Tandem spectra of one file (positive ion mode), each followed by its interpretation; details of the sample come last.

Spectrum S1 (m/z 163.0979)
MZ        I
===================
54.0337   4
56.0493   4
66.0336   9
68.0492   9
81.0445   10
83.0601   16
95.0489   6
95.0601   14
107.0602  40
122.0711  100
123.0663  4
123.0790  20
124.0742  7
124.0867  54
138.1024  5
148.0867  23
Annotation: The ion is C8H11N4+. (p = 0.95). Retention 11.0 min.
Assigned peaks: m/z 124.0867 C6H10N3+ (C2HN lost); m/z 123.0790 C6H9N3+•; m/z 122.0711 C6H8N3+ (C2H3N lost); m/z 107.0602 C6H7N2+ (C2H4N2 lost); m/z 95.0601 C5H7N2+ (C3H4N2 lost); m/z 83.0601 C4H7N2+ (C4H4N2 lost); m/z 81.0445 C4H5N2+ (C4H6N2 lost); m/z 68.0492 C4H6N+ (C4H5N3 lost); m/z 66.0336 C4H4N+ (C4H7N3 lost)

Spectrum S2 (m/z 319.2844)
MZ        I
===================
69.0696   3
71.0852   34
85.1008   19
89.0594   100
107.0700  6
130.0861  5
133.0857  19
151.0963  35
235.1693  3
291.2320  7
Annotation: Tentative: Triethylene Glycol Monododecyl Ether (C18H38O4, [M+H]+), O(CCOCCO)CCOCCCCCCCCCCCC, or a close isomer. Branching and double-bond position are not determined by this spectrum. Retention 10.9 min.
Assigned peaks: m/z 151.0963 C6H15O4+; m/z 107.0700 C4H11O3+; m/z 85.1008 C6H13+; m/z 71.0852 C5H11+

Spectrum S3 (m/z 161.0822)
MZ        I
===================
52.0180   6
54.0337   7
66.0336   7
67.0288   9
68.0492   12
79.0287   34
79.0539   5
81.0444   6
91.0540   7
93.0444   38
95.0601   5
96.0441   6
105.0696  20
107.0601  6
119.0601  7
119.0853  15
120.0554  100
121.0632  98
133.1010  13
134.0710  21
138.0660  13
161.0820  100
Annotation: The ion is C8H9N4+. (p = 1.00). Retention 10.8 min.
Assigned peaks: m/z 161.0820 C8H9N4+ precursor; m/z 134.0710 C7H8N3+ (HCN lost); m/z 121.0632 C6H7N3+•; m/z 120.0554 C6H6N3+ (C2H3N lost); m/z 119.0601 C7H7N2+ (CH2N2 lost); m/z 107.0601 C6H7N2+ (C2H2N2 lost); m/z 95.0601 C5H7N2+ (C3H2N2 lost); m/z 93.0444 C5H5N2+ (C3H4N2 lost); m/z 81.0444 C4H5N2+ (C4H4N2 lost); m/z 79.0539 C6H7+ (C2H2N4 lost); m/z 79.0287 C4H3N2+ (C4H6N2 lost); m/z 68.0492 C4H6N+ (C4H3N3 lost); m/z 67.0288 C3H3N2+ (C5H6N2 lost); m/z 66.0336 C4H4N+ (C4H5N3 lost); m/z 54.0337 C3H4N+; m/z 52.0180 C3H2N+

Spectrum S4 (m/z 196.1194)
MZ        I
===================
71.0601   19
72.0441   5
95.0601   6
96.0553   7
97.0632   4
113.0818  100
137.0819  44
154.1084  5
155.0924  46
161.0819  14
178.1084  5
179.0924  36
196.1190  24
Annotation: The ion is C8H14N5O+. (p = 0.99). Retention 10.8 min.
Assigned peaks: m/z 196.1190 C8H14N5O+ precursor; m/z 179.0924 C8H11N4O+ (NH3 lost); m/z 178.1084 C8H12N5+ (H2O lost); m/z 161.0819 C8H9N4+ (H2O + NH3 lost); m/z 155.0924 C6H11N4O+ (C2H3N lost); m/z 154.1084 C6H12N5+ (C2H2O lost); m/z 137.0819 C6H9N4+ (C2H5NO lost); m/z 113.0818 C4H9N4+ (C4H5NO lost); m/z 96.0553 C4H6N3+; m/z 95.0601 C5H7N2+; m/z 72.0441 C3H6NO+; m/z 71.0601 C3H7N2+

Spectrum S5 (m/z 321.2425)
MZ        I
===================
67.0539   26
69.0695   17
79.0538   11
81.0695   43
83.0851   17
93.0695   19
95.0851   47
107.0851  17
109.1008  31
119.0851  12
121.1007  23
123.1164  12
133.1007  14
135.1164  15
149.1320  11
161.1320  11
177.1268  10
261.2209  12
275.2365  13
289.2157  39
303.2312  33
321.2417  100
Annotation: The ion is C20H33O3+. (p = 1.00). Retention 11.0 min.
Assigned peaks: m/z 321.2417 C20H33O3+ precursor; m/z 303.2312 C20H31O2+ (H2O lost); m/z 289.2157 C19H29O2+ (CH4O lost); m/z 275.2365 C19H31O+ (CH2O2 lost); m/z 261.2209 C18H29O+ (C2H4O2 lost); m/z 177.1268 C12H17O+; m/z 161.1320 C12H17+; m/z 149.1320 C11H17+; m/z 135.1164 C10H15+; m/z 133.1007 C10H13+; m/z 123.1164 C9H15+; m/z 121.1007 C9H13+; m/z 119.0851 C9H11+; m/z 109.1008 C8H13+; m/z 107.0851 C8H11+; m/z 95.0851 C7H11+; m/z 93.0695 C7H9+; m/z 83.0851 C6H11+; m/z 81.0695 C6H9+; m/z 79.0538 C6H7+; m/z 69.0695 C5H9+; m/z 67.0539 C5H7+

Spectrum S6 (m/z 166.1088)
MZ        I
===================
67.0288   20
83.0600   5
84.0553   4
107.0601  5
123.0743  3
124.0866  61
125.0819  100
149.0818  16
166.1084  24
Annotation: The ion is C7H12N5+. (p = 1.00). Retention 10.8 min.
Assigned peaks: m/z 166.1084 C7H12N5+ precursor; m/z 149.0818 C7H9N4+ (NH3 lost); m/z 125.0819 C5H9N4+ (C2H3N lost); m/z 124.0866 C6H10N3+ (CH2N2 lost); m/z 107.0601 C6H7N2+ (CH5N3 lost); m/z 84.0553 C3H6N3+ (C4H6N2 lost); m/z 83.0600 C4H7N2+ (C3H5N3 lost); m/z 67.0288 C3H3N2+ (C4H9N3 lost)

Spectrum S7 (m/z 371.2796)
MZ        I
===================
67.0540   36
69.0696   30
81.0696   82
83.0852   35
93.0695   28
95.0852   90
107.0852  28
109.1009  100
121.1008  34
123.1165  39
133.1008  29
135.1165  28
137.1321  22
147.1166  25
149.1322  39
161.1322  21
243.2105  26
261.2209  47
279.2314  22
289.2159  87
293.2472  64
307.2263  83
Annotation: Likely formula C21H38O5 ([M+H]+, ion C21H39O5+). Class: Fatty Acyls. (p = 0.96). Retention 10.8 min.
Assigned peaks: m/z 307.2263 C19H31O3+ (C2H8O2 lost); m/z 293.2472 C19H33O2+ (C2H6O3 lost); m/z 289.2159 C19H29O2+ (C2H10O3 lost); m/z 279.2314 C18H31O2+ (C3H8O3 lost); m/z 261.2209 C18H29O+; m/z 243.2105 C18H27+; m/z 161.1322 C12H17+; m/z 149.1322 C11H17+; m/z 147.1166 C11H15+; m/z 137.1321 C10H17+; m/z 135.1165 C10H15+; m/z 133.1008 C10H13+; m/z 123.1165 C9H15+; m/z 121.1008 C9H13+; m/z 109.1009 C8H13+; m/z 107.0852 C8H11+; m/z 95.0852 C7H11+; m/z 93.0695 C7H9+; m/z 83.0852 C6H11+; m/z 81.0696 C6H9+; m/z 69.0696 C5H9+; m/z 67.0540 C5H7+

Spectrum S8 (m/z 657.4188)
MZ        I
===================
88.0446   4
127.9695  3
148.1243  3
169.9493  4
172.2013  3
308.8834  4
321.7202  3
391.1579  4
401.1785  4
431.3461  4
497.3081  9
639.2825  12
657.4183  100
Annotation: Unassigned. Retention 10.9 min.

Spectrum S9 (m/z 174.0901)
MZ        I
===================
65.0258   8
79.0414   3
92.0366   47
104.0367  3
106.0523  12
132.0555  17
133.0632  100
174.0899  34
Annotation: Unknown. Retention 10.8 min.

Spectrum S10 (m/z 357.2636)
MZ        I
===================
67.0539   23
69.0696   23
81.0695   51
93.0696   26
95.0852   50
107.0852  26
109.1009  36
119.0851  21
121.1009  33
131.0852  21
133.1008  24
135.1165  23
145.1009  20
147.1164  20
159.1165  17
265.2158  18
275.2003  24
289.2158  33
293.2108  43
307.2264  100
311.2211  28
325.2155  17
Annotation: Likely formula C20H36O5 ([M+H]+, ion C20H37O5+). (p = 0.86). Retention 10.7 min.
Assigned peaks: m/z 311.2211 C18H31O4+ (C2H6O lost); m/z 307.2264 C19H31O3+ (CH6O2 lost); m/z 293.2108 C18H29O3+ (C2H8O2 lost); m/z 289.2158 C19H29O2+ (CH8O3 lost); m/z 275.2003 C18H27O2+ (C2H10O3 lost); m/z 265.2158 C17H29O2+ (C3H8O3 lost); m/z 159.1165 C12H15+; m/z 147.1164 C11H15+; m/z 145.1009 C11H13+; m/z 135.1165 C10H15+; m/z 133.1008 C10H13+; m/z 131.0852 C10H11+; m/z 121.1009 C9H13+; m/z 119.0851 C9H11+; m/z 109.1009 C8H13+; m/z 107.0852 C8H11+; m/z 95.0852 C7H11+; m/z 93.0696 C7H9+; m/z 81.0695 C6H9+; m/z 69.0696 C5H9+; m/z 67.0539 C5H7+

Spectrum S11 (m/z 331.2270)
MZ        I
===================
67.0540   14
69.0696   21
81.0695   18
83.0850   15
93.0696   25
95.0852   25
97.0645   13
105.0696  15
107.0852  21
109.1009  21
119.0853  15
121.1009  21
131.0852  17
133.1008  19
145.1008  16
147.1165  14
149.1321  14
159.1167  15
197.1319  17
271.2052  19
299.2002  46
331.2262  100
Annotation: The ion is C21H31O3+. (p = 1.00). Retention 10.8 min.
Assigned peaks: m/z 331.2262 C21H31O3+ precursor; m/z 299.2002 C20H27O2+ (CH4O lost); m/z 271.2052 C19H27O+ (C2H4O2 lost); m/z 197.1319 C15H17+; m/z 159.1167 C12H15+; m/z 149.1321 C11H17+; m/z 147.1165 C11H15+; m/z 145.1008 C11H13+; m/z 133.1008 C10H13+; m/z 131.0852 C10H11+; m/z 121.1009 C9H13+; m/z 119.0853 C9H11+; m/z 109.1009 C8H13+; m/z 107.0852 C8H11+; m/z 105.0696 C8H9+; m/z 97.0645 C6H9O+; m/z 95.0852 C7H11+; m/z 93.0696 C7H9+; m/z 83.0850 C6H11+; m/z 81.0695 C6H9+; m/z 69.0696 C5H9+; m/z 67.0540 C5H7+

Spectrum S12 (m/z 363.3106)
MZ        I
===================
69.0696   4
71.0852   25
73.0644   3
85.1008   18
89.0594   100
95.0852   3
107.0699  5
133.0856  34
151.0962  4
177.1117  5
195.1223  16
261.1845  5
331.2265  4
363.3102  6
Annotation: The ion is C20H43O5+. Class: Organooxygen compounds. (p = 1.00). Retention 10.9 min.
Assigned peaks: m/z 363.3102 C20H43O5+ precursor; m/z 195.1223 C8H19O5+; m/z 151.0962 C6H15O4+; m/z 107.0699 C4H11O3+; m/z 85.1008 C6H13+; m/z 71.0852 C5H11+

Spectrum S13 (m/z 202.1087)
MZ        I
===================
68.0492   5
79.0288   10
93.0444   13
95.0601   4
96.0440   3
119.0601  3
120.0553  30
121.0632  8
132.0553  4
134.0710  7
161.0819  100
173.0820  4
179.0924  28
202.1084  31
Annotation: The ion is C10H12N5+. (p = 0.99). Retention 11.0 min.
Assigned peaks: m/z 202.1084 C10H12N5+ precursor; m/z 161.0819 C8H9N4+ (C2H3N lost); m/z 134.0710 C7H8N3+ (C3H4N2 lost); m/z 120.0553 C6H6N3+ (C4H6N2 lost); m/z 93.0444 C5H5N2+; m/z 79.0288 C4H3N2+; m/z 68.0492 C4H6N+

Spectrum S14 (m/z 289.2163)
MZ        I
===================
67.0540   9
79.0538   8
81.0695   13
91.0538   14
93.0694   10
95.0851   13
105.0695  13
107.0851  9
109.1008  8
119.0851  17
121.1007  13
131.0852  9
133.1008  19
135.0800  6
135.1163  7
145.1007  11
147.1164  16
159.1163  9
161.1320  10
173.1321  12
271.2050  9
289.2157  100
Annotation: The ion is C19H29O2+. (p = 1.00). Retention 10.8 min.
Assigned peaks: m/z 289.2157 C19H29O2+ precursor; m/z 271.2050 C19H27O+ (H2O lost); m/z 173.1321 C13H17+; m/z 161.1320 C12H17+; m/z 159.1163 C12H15+; m/z 147.1164 C11H15+; m/z 145.1007 C11H13+; m/z 135.1163 C10H15+; m/z 135.0800 C9H11O+; m/z 133.1008 C10H13+; m/z 131.0852 C10H11+; m/z 121.1007 C9H13+; m/z 119.0851 C9H11+; m/z 109.1008 C8H13+; m/z 107.0851 C8H11+; m/z 105.0695 C8H9+; m/z 95.0851 C7H11+; m/z 93.0694 C7H9+; m/z 91.0538 C7H7+; m/z 81.0695 C6H9+; m/z 79.0538 C6H7+; m/z 67.0540 C5H7+

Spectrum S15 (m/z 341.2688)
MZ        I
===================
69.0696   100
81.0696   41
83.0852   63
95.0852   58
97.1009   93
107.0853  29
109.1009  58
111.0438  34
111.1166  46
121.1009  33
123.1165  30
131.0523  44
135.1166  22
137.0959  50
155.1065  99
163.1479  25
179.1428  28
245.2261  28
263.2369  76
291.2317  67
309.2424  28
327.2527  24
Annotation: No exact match. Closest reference: FA 18:1;O methyl ester ([M+H-H2O]+ 295.2632), shifted by +46.0055 (+CH2O2). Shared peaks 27, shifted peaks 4. That gives C20H37O4+. The link is tentative. Retention 10.7 min.
Assigned peaks: m/z 309.2424 C19H33O3+ (CH4O lost); m/z 291.2317 C19H31O2+ (CH6O2 lost); m/z 263.2369 C18H31O+ (C2H6O3 lost); m/z 245.2261 C18H29+ (C2H8O4 lost); m/z 179.1428 C12H19O+; m/z 163.1479 C12H19+; m/z 155.1065 C9H15O2+; m/z 137.0959 C9H13O+; m/z 135.1166 C10H15+; m/z 123.1165 C9H15+; m/z 121.1009 C9H13+; m/z 111.1166 C8H15+; m/z 109.1009 C8H13+; m/z 107.0853 C8H11+; m/z 97.1009 C7H13+; m/z 95.0852 C7H11+; m/z 83.0852 C6H11+; m/z 81.0696 C6H9+; m/z 69.0696 C5H9+

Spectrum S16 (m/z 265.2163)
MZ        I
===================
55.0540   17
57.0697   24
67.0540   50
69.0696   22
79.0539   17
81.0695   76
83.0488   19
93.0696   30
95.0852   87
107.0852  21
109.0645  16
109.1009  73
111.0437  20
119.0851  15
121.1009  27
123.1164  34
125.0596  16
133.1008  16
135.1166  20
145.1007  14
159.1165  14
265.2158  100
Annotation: The ion is C17H29O2+. Class: Fatty Acyls. (p = 1.00). Retention 10.8 min.
Assigned peaks: m/z 265.2158 C17H29O2+ precursor; m/z 145.1007 C11H13+; m/z 135.1166 C10H15+; m/z 133.1008 C10H13+; m/z 125.0596 C7H9O2+; m/z 123.1164 C9H15+; m/z 121.1009 C9H13+; m/z 119.0851 C9H11+; m/z 111.0437 C6H7O2+; m/z 109.1009 C8H13+; m/z 109.0645 C7H9O+; m/z 107.0852 C8H11+; m/z 95.0852 C7H11+; m/z 93.0696 C7H9+; m/z 83.0488 C5H7O+; m/z 81.0695 C6H9+; m/z 79.0539 C6H7+; m/z 69.0696 C5H9+; m/z 67.0540 C5H7+; m/z 57.0697 C4H9+; m/z 55.0540 C4H7+

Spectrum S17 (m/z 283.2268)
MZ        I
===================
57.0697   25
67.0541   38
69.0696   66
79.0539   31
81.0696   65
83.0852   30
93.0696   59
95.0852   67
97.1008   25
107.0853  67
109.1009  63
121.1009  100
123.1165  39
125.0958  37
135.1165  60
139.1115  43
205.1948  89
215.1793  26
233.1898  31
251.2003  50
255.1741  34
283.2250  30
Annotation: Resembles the [M+H]+ spectrum of FA 18:2 (m/z 281.2475); the precursor differs by +O -CH2. 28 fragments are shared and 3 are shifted. So [M+H]+ of C17H30O3. The formula is firmer than the structure. Retention 10.7 min.
Assigned peaks: m/z 283.2250 C17H31O3+ precursor; m/z 139.1115 C9H15O+; m/z 135.1165 C10H15+; m/z 125.0958 C8H13O+; m/z 123.1165 C9H15+; m/z 121.1009 C9H13+; m/z 109.1009 C8H13+; m/z 107.0853 C8H11+; m/z 97.1008 C7H13+; m/z 95.0852 C7H11+; m/z 93.0696 C7H9+; m/z 83.0852 C6H11+; m/z 81.0696 C6H9+; m/z 79.0539 C6H7+; m/z 69.0696 C5H9+; m/z 67.0541 C5H7+; m/z 57.0697 C4H9+

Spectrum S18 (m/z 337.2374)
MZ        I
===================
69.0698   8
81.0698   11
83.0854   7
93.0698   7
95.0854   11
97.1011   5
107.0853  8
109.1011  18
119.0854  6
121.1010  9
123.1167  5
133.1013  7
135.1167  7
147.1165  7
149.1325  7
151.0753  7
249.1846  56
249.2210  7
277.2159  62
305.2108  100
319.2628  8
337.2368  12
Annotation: The ion is C20H33O4+. (p = 1.00). Retention 10.7 min.
Assigned peaks: m/z 337.2368 C20H33O4+ precursor; m/z 305.2108 C19H29O3+ (CH4O lost); m/z 277.2159 C18H29O2+ (C2H4O2 lost); m/z 249.2210 C17H29O+ (C3H4O3 lost); m/z 249.1846 C16H25O2+ (C4H8O2 lost); m/z 151.0753 C9H11O2+; m/z 149.1325 C11H17+; m/z 147.1165 C11H15+; m/z 135.1167 C10H15+; m/z 133.1013 C10H13+; m/z 123.1167 C9H15+; m/z 121.1010 C9H13+; m/z 119.0854 C9H11+; m/z 109.1011 C8H13+; m/z 107.0853 C8H11+; m/z 97.1011 C7H13+; m/z 95.0854 C7H11+; m/z 93.0698 C7H9+; m/z 83.0854 C6H11+; m/z 81.0698 C6H9+; m/z 69.0698 C5H9+

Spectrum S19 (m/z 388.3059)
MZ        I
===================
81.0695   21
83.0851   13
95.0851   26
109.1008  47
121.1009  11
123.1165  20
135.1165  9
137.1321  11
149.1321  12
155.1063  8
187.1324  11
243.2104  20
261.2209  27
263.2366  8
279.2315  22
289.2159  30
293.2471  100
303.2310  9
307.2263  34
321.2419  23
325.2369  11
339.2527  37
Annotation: The ion is C21H42NO5+. Class: Fatty Acyls. (p = 1.00). Retention 10.7 min.
Assigned peaks: m/z 339.2527 C20H35O4+ (CH7NO lost); m/z 325.2369 C19H33O4+ (C2H9NO lost); m/z 321.2419 C20H33O3+ (CH9NO2 lost); m/z 307.2263 C19H31O3+ (C2H11NO2 lost); m/z 303.2310 C20H31O2+ (CH11NO3 lost); m/z 293.2471 C19H33O2+ (C2H9NO3 lost); m/z 289.2159 C19H29O2+ (C2H13NO3 lost); m/z 279.2315 C18H31O2+; m/z 263.2366 C18H31O+; m/z 261.2209 C18H29O+; m/z 243.2104 C18H27+; m/z 187.1324 C10H19O3+; m/z 155.1063 C9H15O2+; m/z 149.1321 C11H17+; m/z 137.1321 C10H17+; m/z 135.1165 C10H15+; m/z 123.1165 C9H15+; m/z 121.1009 C9H13+; m/z 109.1008 C8H13+; m/z 95.0851 C7H11+; m/z 83.0851 C6H11+; m/z 81.0695 C6H9+

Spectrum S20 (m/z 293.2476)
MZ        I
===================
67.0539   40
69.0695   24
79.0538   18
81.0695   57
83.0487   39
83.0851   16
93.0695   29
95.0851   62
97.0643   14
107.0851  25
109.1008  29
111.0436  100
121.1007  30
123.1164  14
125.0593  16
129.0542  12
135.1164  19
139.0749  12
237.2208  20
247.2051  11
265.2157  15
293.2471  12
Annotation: The ion is C19H33O2+. Class: Fatty Acyls. (p = 1.00). Retention 10.8 min.
Assigned peaks: m/z 293.2471 C19H33O2+ precursor; m/z 265.2157 C17H29O2+ (C2H4 lost); m/z 247.2051 C17H27O+ (C2H6O lost); m/z 237.2208 C16H29O+ (C3H4O lost); m/z 139.0749 C8H11O2+; m/z 135.1164 C10H15+; m/z 125.0593 C7H9O2+; m/z 123.1164 C9H15+; m/z 121.1007 C9H13+; m/z 111.0436 C6H7O2+; m/z 109.1008 C8H13+; m/z 107.0851 C8H11+; m/z 97.0643 C6H9O+; m/z 95.0851 C7H11+; m/z 93.0695 C7H9+; m/z 83.0851 C6H11+; m/z 83.0487 C5H7O+; m/z 81.0695 C6H9+; m/z 79.0538 C6H7+; m/z 69.0695 C5H9+; m/z 67.0539 C5H7+

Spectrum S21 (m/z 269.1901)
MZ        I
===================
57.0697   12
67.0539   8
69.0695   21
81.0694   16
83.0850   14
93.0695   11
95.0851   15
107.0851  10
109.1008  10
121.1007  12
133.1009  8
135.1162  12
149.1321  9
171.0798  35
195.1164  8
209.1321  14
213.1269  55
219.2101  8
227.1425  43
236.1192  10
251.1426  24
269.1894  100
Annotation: The ion is C19H25O+. (p = 1.00). Retention 10.7 min.
Assigned peaks: m/z 269.1894 C19H25O+ precursor; m/z 227.1425 C16H19O+ (C3H6 lost); m/z 213.1269 C15H17O+ (C4H8 lost); m/z 209.1321 C16H17+ (C3H8O lost); m/z 195.1164 C15H15+ (C4H10O lost); m/z 171.0798 C12H11O+ (C7H14 lost); m/z 149.1321 C11H17+; m/z 135.1162 C10H15+; m/z 133.1009 C10H13+; m/z 121.1007 C9H13+; m/z 109.1008 C8H13+; m/z 107.0851 C8H11+; m/z 95.0851 C7H11+; m/z 93.0695 C7H9+; m/z 83.0850 C6H11+; m/z 81.0694 C6H9+; m/z 69.0695 C5H9+; m/z 67.0539 C5H7+; m/z 57.0697 C4H9+

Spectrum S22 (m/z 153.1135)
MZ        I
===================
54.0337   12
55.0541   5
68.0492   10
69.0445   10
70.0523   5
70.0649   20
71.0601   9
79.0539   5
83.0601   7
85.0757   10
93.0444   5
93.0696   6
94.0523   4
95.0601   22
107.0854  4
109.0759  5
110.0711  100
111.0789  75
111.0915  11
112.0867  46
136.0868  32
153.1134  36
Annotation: The ion is C7H13N4+. (p = 1.00). Retention 10.8 min.
Assigned peaks: m/z 153.1134 C7H13N4+ precursor; m/z 136.0868 C7H10N3+ (NH3 lost); m/z 112.0867 C5H10N3+ (C2H3N lost); m/z 111.0915 C6H11N2+ (CH2N2 lost); m/z 110.0711 C5H8N3+ (C2H5N lost); m/z 109.0759 C6H9N2+ (CH4N2 lost); m/z 95.0601 C5H7N2+ (C2H6N2 lost); m/z 93.0444 C5H5N2+ (C2H8N2 lost); m/z 85.0757 C4H9N2+ (C3H4N2 lost); m/z 83.0601 C4H7N2+ (C3H6N2 lost); m/z 71.0601 C3H7N2+ (C4H6N2 lost); m/z 70.0649 C4H8N+ (C3H5N3 lost); m/z 69.0445 C3H5N2+ (C4H8N2 lost); m/z 68.0492 C4H6N+ (C3H7N3 lost); m/z 55.0541 C4H7+ (C3H6N4 lost); m/z 54.0337 C3H4N+ (C4H9N3 lost)

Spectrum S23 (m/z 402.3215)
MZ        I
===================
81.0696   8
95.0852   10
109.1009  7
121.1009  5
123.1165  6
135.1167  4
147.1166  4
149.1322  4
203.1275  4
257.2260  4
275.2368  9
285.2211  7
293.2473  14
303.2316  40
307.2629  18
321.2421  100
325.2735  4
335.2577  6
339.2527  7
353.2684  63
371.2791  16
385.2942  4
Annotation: The ion is C22H44NO5+. (p = 1.00). Retention 11.0 min.
Assigned peaks: m/z 371.2791 C21H39O5+ (CH5N lost); m/z 353.2684 C21H37O4+ (CH7NO lost); m/z 339.2527 C20H35O4+ (C2H9NO lost); m/z 335.2577 C21H35O3+ (CH9NO2 lost); m/z 321.2421 C20H33O3+ (C2H11NO2 lost); m/z 307.2629 C20H35O2+ (C2H9NO3 lost); m/z 303.2316 C20H31O2+ (C2H13NO3 lost); m/z 293.2473 C19H33O2+; m/z 285.2211 C20H29O+; m/z 275.2368 C19H31O+; m/z 203.1275 C10H19O4+; m/z 149.1322 C11H17+; m/z 135.1167 C10H15+; m/z 123.1165 C9H15+; m/z 121.1009 C9H13+; m/z 109.1009 C8H13+; m/z 95.0852 C7H11+; m/z 81.0696 C6H9+

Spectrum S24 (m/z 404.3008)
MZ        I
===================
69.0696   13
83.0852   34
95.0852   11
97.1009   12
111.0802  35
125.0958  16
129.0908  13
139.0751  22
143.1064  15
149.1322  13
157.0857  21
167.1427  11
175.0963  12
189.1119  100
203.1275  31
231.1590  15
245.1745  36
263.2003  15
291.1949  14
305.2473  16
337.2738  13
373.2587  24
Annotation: Likely formula C21H38O6 ([M+NH4]+, ion C21H42NO6+). (p = 0.90). Retention 10.9 min.
Assigned peaks: m/z 373.2587 C20H37O6+ (CH5N lost); m/z 305.2473 C20H33O2+ (CH9NO4 lost); m/z 291.1949 C18H27O3+; m/z 245.1745 C13H25O4+; m/z 231.1590 C12H23O4+; m/z 203.1275 C10H19O4+; m/z 189.1119 C9H17O4+; m/z 175.0963 C8H15O4+; m/z 167.1427 C11H19O+; m/z 157.0857 C8H13O3+; m/z 149.1322 C11H17+; m/z 143.1064 C8H15O2+; m/z 139.0751 C8H11O2+; m/z 129.0908 C7H13O2+; m/z 125.0958 C8H13O+; m/z 111.0802 C7H11O+; m/z 97.1009 C7H13+; m/z 95.0852 C7H11+; m/z 83.0852 C6H11+; m/z 69.0696 C5H9+

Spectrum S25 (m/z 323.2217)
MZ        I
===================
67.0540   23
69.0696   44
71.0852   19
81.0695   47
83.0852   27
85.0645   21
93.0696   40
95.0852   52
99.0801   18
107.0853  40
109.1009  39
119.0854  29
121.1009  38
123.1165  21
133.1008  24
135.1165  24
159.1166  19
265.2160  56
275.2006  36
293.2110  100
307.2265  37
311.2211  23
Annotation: The ion is C19H31O4+. (p = 1.00). Retention 10.7 min.
Assigned peaks: m/z 293.2110 C18H29O3+ (CH2O lost); m/z 275.2006 C18H27O2+ (CH4O2 lost); m/z 265.2160 C17H29O2+ (C2H2O2 lost); m/z 159.1166 C12H15+; m/z 135.1165 C10H15+; m/z 133.1008 C10H13+; m/z 123.1165 C9H15+; m/z 121.1009 C9H13+; m/z 119.0854 C9H11+; m/z 109.1009 C8H13+; m/z 107.0853 C8H11+; m/z 99.0801 C6H11O+; m/z 95.0852 C7H11+; m/z 93.0696 C7H9+; m/z 85.0645 C5H9O+; m/z 83.0852 C6H11+; m/z 81.0695 C6H9+; m/z 71.0852 C5H11+; m/z 69.0696 C5H9+; m/z 67.0540 C5H7+

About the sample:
Mass spectrometer: Orbitrap Fusion Lumos
Study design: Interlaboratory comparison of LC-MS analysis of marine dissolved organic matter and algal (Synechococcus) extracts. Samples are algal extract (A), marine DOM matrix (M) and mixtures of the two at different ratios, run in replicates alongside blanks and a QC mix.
Run details: material: algal extract mixed with marine dissolved organic matter; method: positive mode, MS2, Orbitrap Fusion Lumos
Title: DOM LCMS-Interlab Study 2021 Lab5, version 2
